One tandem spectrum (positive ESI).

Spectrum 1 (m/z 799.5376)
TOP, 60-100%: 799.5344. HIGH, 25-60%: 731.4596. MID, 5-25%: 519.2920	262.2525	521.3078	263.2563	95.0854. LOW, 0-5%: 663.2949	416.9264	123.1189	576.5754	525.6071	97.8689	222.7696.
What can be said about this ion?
Unknown. Retention time: 6.4 min.

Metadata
Organism: Zea mays, Bacillus subtilis
Acquired on: Q-Exactive
Preparation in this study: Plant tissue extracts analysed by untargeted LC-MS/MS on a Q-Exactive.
Material: root
Time: time point T4
Dataset: Corn Time Laps II
Tags: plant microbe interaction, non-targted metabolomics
